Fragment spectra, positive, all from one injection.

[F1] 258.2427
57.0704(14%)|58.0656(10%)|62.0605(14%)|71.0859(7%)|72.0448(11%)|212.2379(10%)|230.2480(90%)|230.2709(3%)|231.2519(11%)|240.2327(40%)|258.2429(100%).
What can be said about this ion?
Likely formula C15H31NO2 ([M+H]+, ion C15H32NO2+). Likely class: Carboxylic acids and derivatives. RT 6.4 min.
Chance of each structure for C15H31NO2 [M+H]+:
CCCCCCCCCCCCN(C=O)CCO (in silico) (0.20)
something else (0.80)
Peaks:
57.0704: C4H9+
58.0656: C3H8N+
62.0605: C2H8NO+
71.0859: C5H11+
72.0448: C3H6NO+
212.2379: C14H30N+
230.2480: C14H32NO+
240.2327: C15H30NO+
258.2429: precursor

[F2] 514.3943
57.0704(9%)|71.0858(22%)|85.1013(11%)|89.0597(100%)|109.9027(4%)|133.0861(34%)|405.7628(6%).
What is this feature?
Likely formula C25H52O9 ([M+NH4]+, ion C25H56NO9+). Likely class: Organooxygen compounds. RT 5.9 min.
Chance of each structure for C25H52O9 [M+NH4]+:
CCCCCCCCCOCCOCCOCCOCCOCCOCCOCCOCCO (0.46)
CC(C)CCCCCCOCCOCCOCCOCCOCCOCCOCCOCCO (in silico) (0.03)
something else (0.51)
Peaks:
57.0704: C4H9+
71.0858: C5H11+
85.1013: C6H13+
89.0597: C4H9O2+
133.0861: C6H13O3+

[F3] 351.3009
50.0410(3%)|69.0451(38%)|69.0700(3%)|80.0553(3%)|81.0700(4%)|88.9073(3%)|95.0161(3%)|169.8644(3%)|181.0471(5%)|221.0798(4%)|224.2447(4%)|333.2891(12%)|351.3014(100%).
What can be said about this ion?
Ion formula C21H39N2O2+; adduct and structure open. RT 6.1 min.
Peaks:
69.0451: C3H5N2+
69.0700: C5H9+
81.0700: C6H9+
333.2891: C21H37N2O+
351.3014: precursor

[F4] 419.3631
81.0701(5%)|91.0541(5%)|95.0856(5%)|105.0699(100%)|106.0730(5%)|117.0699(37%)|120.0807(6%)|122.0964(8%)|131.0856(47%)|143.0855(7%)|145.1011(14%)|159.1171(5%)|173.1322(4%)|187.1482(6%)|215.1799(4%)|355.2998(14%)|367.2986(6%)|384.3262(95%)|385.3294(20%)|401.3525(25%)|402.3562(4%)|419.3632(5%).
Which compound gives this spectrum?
Likely formula C26H46N2O2 ([M+H]+, ion C26H47N2O2+). RT 5.6 min.
Peaks:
81.0701: C6H9+
91.0541: C7H7+
95.0856: C7H11+
105.0699: C8H9+
117.0699: C9H9+
120.0807: C8H10N+
122.0964: C8H12N+
131.0856: C10H11+
143.0855: C11H11+
145.1011: C11H13+
159.1171: C12H15+
173.1322: C13H17+
187.1482: C14H19+
215.1799: C16H23+
355.2998: C25H39O+
384.3262: C26H42NO+
401.3525: C26H45N2O+
419.3632: precursor

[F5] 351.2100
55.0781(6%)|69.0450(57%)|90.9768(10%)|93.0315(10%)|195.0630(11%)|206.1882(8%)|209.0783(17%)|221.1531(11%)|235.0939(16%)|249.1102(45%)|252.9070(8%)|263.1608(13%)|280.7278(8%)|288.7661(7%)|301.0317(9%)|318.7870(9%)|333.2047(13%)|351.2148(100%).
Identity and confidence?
No annotation. RT 5.6 min.

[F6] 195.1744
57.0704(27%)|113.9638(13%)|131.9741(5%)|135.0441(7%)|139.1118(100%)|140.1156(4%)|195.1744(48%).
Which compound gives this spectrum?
Likely formula C13H22O ([M+H]+, ion C13H23O+). RT 6.2 min.
Peaks:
57.0704: C4H9+
139.1118: C9H15O+
195.1744: precursor

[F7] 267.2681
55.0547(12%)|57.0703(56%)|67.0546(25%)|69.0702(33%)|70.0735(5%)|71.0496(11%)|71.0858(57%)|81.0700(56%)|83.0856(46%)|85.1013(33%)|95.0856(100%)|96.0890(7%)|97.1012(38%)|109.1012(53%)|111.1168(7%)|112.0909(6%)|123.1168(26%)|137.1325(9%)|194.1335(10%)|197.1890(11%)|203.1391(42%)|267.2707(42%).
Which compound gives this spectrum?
Ion formula C18H35O+; adduct and structure open. RT 6.4 min.
Peaks:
55.0547: C4H7+
57.0703: C4H9+
67.0546: C5H7+
69.0702: C5H9+
71.0496: C4H7O+
71.0858: C5H11+
81.0700: C6H9+
83.0856: C6H11+
85.1013: C6H13+
95.0856: C7H11+
97.1012: C7H13+
109.1012: C8H13+
111.1168: C8H15+
123.1168: C9H15+
137.1325: C10H17+
267.2707: precursor

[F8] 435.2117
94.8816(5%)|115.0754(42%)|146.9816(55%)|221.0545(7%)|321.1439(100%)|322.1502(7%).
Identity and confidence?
Likely formula C18H37O8P ([M+Na]+, ion C18H37NaO8P+). Likely class: Organic phosphoric acids and derivatives. RT 6.2 min.
Chance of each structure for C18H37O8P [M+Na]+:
bis(2-butoxyethyl) 2-(4-oxobutoxy)ethyl phosphate, CCCCOCCOP(=O)(OCCOCCCC)OCCOCCCC=O (0.11)
CCCCOCCOP(=O)(OCCOCCCC)OCCOC(=O)CCC (in silico) (0.08)
CCCCOCCOP(=O)(OCCOCCCC)OCCOC(=O)C(C)C (in silico) (0.03)
something else (0.78)
Peaks:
115.0754: C6H11O2+
146.9816: C2H5NaO4P+
221.0545: C6H15NaO5P+
321.1439: C12H27NaO6P+

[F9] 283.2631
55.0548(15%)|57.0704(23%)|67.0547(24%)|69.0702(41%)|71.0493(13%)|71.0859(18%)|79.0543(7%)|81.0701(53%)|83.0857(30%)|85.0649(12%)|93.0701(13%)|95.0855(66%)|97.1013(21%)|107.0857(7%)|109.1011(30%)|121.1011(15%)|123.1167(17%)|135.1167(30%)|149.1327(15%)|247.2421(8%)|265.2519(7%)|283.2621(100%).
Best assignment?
Likely formula C18H34O2 ([M+H]+, ion C18H35O2+). RT 6.4 min.
Peaks:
55.0548: C4H7+
57.0704: C4H9+
67.0547: C5H7+
69.0702: C5H9+
71.0493: C4H7O+
71.0859: C5H11+
79.0543: C6H7+
81.0701: C6H9+
83.0857: C6H11+
85.0649: C5H9O+
93.0701: C7H9+
95.0855: C7H11+
97.1013: C7H13+
107.0857: C8H11+
109.1011: C8H13+
121.1011: C9H13+
123.1167: C9H15+
135.1167: C10H15+
149.1327: C11H17+
247.2421: C18H31+
265.2519: C18H33O+
283.2621: precursor

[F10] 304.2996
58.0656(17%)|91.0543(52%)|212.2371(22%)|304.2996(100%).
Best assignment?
Ion formula C21H38N+; adduct and structure open. Likely class: Benzene and substituted derivatives. RT 6.4 min.
Peaks:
58.0656: C3H8N+
91.0543: C7H7+
212.2371: C14H30N+
304.2996: precursor

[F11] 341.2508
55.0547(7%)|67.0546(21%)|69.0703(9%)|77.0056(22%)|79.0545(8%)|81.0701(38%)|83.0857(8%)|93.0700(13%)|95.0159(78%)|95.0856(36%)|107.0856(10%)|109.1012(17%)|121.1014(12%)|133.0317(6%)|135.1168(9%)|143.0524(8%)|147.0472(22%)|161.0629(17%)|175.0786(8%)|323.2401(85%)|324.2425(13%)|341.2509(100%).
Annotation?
Formula only (level 4): ion C20H37O2S+; adduct uncertain. RT 6.0 min.
Peaks:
55.0547: C4H7+
67.0546: C5H7+
69.0703: C5H9+
77.0056: C2H5OS+
79.0545: C6H7+
81.0701: C6H9+
83.0857: C6H11+
93.0700: C7H9+
95.0159: C2H7O2S+
95.0856: C7H11+
107.0856: C8H11+
109.1012: C8H13+
121.1014: C9H13+
133.0317: C5H9O2S+
135.1168: C10H15+
143.0524: C7H11OS+
147.0472: C6H11O2S+
161.0629: C7H13O2S+
175.0786: C8H15O2S+
323.2401: C20H35OS+
341.2509: precursor

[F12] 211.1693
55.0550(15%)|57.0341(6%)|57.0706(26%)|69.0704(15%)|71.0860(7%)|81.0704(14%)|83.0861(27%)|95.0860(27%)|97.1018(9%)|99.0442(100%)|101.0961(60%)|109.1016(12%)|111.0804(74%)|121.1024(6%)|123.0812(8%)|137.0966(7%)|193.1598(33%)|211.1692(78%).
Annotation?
Ion formula C13H23O2+; adduct and structure open. RT 6.0 min.
Peaks:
55.0550: C4H7+
57.0341: C3H5O+
57.0706: C4H9+
69.0704: C5H9+
71.0860: C5H11+
81.0704: C6H9+
83.0861: C6H11+
95.0860: C7H11+
97.1018: C7H13+
99.0442: C5H7O2+
101.0961: C6H13O+
109.1016: C8H13+
111.0804: C7H11O+
123.0812: C8H11O+
137.0966: C9H13O+
193.1598: C13H21O+
211.1692: precursor

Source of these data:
Sample origin: Rattus
Acquired on: Q Exactive
Preparation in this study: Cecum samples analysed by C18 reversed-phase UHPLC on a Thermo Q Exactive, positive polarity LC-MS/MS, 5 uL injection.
Sample: method: C18 reversed-phase UHPLC, Q Exactive, positive mode; run type: standard; material: standard mix
Title: SEED - Rat Cecum
Keywords: SEED, CMI, rat, cecum
